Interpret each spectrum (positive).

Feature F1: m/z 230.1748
  69.0705  0.09 C5H9+
  81.0703  0.09 C6H9+
  83.0860  0.10 C6H11+
  93.0701  0.07 C7H9+
  107.0857  0.10 C8H11+
  121.1012  0.08 C9H13+
  137.0960  0.08 C9H13O+ (loss of C3H11NO2)
  149.1321  0.29 C11H17+ (loss of CH7NO3)
  150.1358  0.06
  166.1588  0.24 C11H20N+ (loss of CH2O2 + H2O)
  167.1429  0.06 C11H19O+ (loss of CH5NO2)
  177.1272  0.09 C12H17O+ (loss of 2 H2O + NH3)
  184.1695  0.07 C11H22NO+ (loss of CH2O2)
  194.1539  0.15 C12H20NO+ (loss of 2 H2O)
  195.1380  0.16 C12H19O2+ (loss of H2O + NH3)
  208.9548  0.06
  212.1641  1.00 C12H22NO2+ (loss of H2O)
  213.1676  0.13
Result: Ion C12H24NO3+, likely [M+H]+ of C12H23NO3; structure open. RT 212 s.
Chance of each structure for C12H23NO3 [M+H]+: 0.21 12-amino-12-oxododecanoic acid, NC(=O)CCCCCCCCCCC(=O)O (in silico); 0.79 not listed

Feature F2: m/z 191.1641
  57.0706  0.21 C4H9+
  59.0499  1.00 C3H7O+
  60.0532  0.05
  62.9825  0.04
  100.0246  0.08
  105.9631  0.04
  110.0089  0.09
  128.0192  0.94
  129.0200  0.10
  133.0648  0.05
  146.0295  0.11
Result: Ion C10H23O3+, likely [M+H]+ of C10H22O3; structure open. RT 216 s.
Chance of each structure for C10H22O3 [M+H]+: 0.27 1-(1-butoxypropan-2-yloxy)propan-2-ol, CCCCOCC(C)OCC(C)O; 0.05 2-(2-butoxypropoxy)propan-1-ol, CCCCOC(C)COC(C)CO; 0.03 3-(3-butoxypropoxy)propan-1-ol, CCCCOCCCOCCCO (in silico); 0.03 1-(2-butoxypropoxy)propan-2-ol, CCCCOC(C)COCC(C)O; 0.62 not listed

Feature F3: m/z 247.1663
  57.0706  0.07 C4H9+
  70.0657  0.11 C4H8N+
  88.0761  0.28
  102.0916  0.09
  106.0865  0.21
  124.0870  1.00 C6H10N3+
  125.0902  0.07
  228.2319  0.15
  229.2350  0.05
Result: Ion formula C12H19N6+; adduct and structure open. RT 225 s.

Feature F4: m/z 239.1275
  59.0499  0.11 C3H7O+
  90.9771  0.06
  100.1124  0.12
  105.0338  1.00 C7H5O+
  106.0372  0.09
  163.0752  0.94 C10H11O2+ (loss of C3H8O2)
  164.0788  0.10
  167.1541  0.05
  179.0699  0.05 C10H11O3+ (loss of C3H8O)
Result: Ion C13H19O4+, likely [M+H]+ of C13H18O4; structure open. RT 227 s.
Chance of each structure for C13H18O4 [M+H]+: 0.05 1-(1-hydroxypropan-2-yloxy)propan-2-yl benzoate, CC(CO)OCC(C)OC(=O)c1ccccc1; 0.04 3-(3-hydroxypropoxy)propyl benzoate, O=C(OCCCOCCCO)c1ccccc1; 0.03 1-(2-hydroxypropoxy)propan-2-yl benzoate, CC(O)COCC(C)OC(=O)c1ccccc1; 0.88 not listed

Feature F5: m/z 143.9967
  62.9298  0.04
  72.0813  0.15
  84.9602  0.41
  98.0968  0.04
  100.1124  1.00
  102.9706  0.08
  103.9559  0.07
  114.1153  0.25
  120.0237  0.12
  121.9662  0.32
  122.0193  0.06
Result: Not annotated. RT 228 s.

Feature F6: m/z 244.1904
  81.0704  0.11 C6H9+
  83.0860  0.09 C6H11+
  95.0859  0.08 C7H11+
  97.1015  0.06 C7H13+
  107.0857  0.08 C8H11+
  121.1012  0.06 C9H13+
  163.1479  0.16 C12H19+ (loss of CH7NO3)
  173.1323  0.05 C13H17+ (loss of H9NO3)
  180.1744  0.31 C12H22N+ (loss of CH2O2 + H2O)
  181.1584  0.06 C12H21O+ (loss of CH5NO2)
  181.1776  0.05
  198.1850  0.06 C12H24NO+ (loss of CH2O2)
  208.1693  0.14 C13H22NO+ (loss of 2 H2O)
  226.1798  1.00 C13H24NO2+ (loss of H2O)
  227.1833  0.18
Result: Ion C13H26NO3+, likely [M+H]+ of C13H25NO3; structure open. RT 228 s.
Chance of each structure for C13H25NO3 [M+H]+: 0.21 13-amino-13-oxotridecanoic acid, NC(=O)CCCCCCCCCCCC(=O)O (in silico); 0.79 not listed

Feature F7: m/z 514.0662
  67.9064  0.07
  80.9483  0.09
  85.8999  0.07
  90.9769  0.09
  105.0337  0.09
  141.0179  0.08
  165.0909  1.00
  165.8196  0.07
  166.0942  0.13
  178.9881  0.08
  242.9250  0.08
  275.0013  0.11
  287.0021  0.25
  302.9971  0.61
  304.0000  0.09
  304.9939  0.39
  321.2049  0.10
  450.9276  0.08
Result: Not annotated. RT 229 s.

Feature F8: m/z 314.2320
  60.0815  0.05 C3H10N+
  80.9484  0.06
  85.0288  1.00 C4H5O2+
  86.0322  0.05
  90.9771  0.07
  135.1168  0.07 C10H15+
  149.0596  0.09 C9H9O2+
  255.1589  0.09 C14H23O4+ (loss of C3H9N)
  314.2318  0.46 C17H32NO4+ (precursor)
Result: acylcarnitine; CAR 10:1; C17H31NO4; [M+H]+. Double-bond position and branching are not determined. RT 230 s.

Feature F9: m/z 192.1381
  100.0760  0.06 C5H10NO+ (loss of C7H8)
  119.0492  1.00 C8H7O+ (loss of C4H11N)
  120.0526  0.09
  128.0192  0.25
  192.1380  0.73 C12H18NO+ (precursor)
Result: Ion formula C12H18NO+; adduct and structure open. RT 237 s.

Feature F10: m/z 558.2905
  81.0704  0.05 C6H9+
  93.0703  0.05 C7H9+
  159.1165  0.06 C12H15+
  165.0908  0.86 C10H13O2+
  166.0941  0.10
  177.0908  0.07 C11H13O2+
  177.1273  0.09 C12H17O+
  199.1115  0.08 C14H15O+
  203.1064  0.40 C13H15O2+
  205.1223  0.16 C13H17O2+
  217.1219  0.08 C14H17O2+
  231.1377  0.06 C15H19O2+
  311.1997  0.14
  312.2034  0.05
  329.2105  0.43 C21H29O3+
  330.2144  0.08
  347.2212  1.00 C21H31O4+
  348.2247  0.27
Result: Ion C27H44NO11+, likely [M+NH4]+ of C27H40O11; structure open. RT 241 s.

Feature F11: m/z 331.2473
  71.0861  0.17 C5H11+
  80.9484  0.36
  81.0704  0.20 C6H9+
  85.1016  0.21 C6H13+
  93.0703  0.21 C7H9+
  95.0859  0.32 C7H11+
  97.0651  0.13 C6H9O+
  107.0857  0.13 C8H11+
  113.0963  0.18 C7H13O+
  121.1011  0.30 C9H13+
  128.9534  0.58
  139.1116  0.29 C9H15O+
  149.0595  0.28 C9H9O2+
  165.1273  0.13 C11H17O+
  203.1277  0.14 C10H19O4+
  277.2157  0.62 C18H29O2+ (loss of 3 H2O)
  295.2263  1.00 C18H31O3+ (loss of 2 H2O)
  296.2297  0.18
Result: Ion C18H35O5+, likely [M+H]+ of C18H34O5; structure open. RT 244 s.

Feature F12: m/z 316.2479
  59.0533  0.06
  60.0815  0.12 C3H10N+
  80.9483  0.13
  85.0289  1.00 C4H5O2+
  89.0024  0.06
  90.9770  0.26
  99.0805  0.07 C6H11O+
  110.0217  0.06
  123.0706  0.07
  123.0753  0.07
  144.1017  0.08 C7H14NO2+
  215.0599  0.07
  250.1777  0.11
  257.1735  0.12
  280.1051  0.08
  316.2467  0.38 C17H34NO4+ (precursor)
Result: Fragments are those of a acylcarnitine. Mass fits CAR 10:0, C17H33NO4, as [M+H]+. RT 245 s.

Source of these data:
Source: Homo sapiens
Acquired on: Q Exactive
Sample metadata: material: blood plasma
Project: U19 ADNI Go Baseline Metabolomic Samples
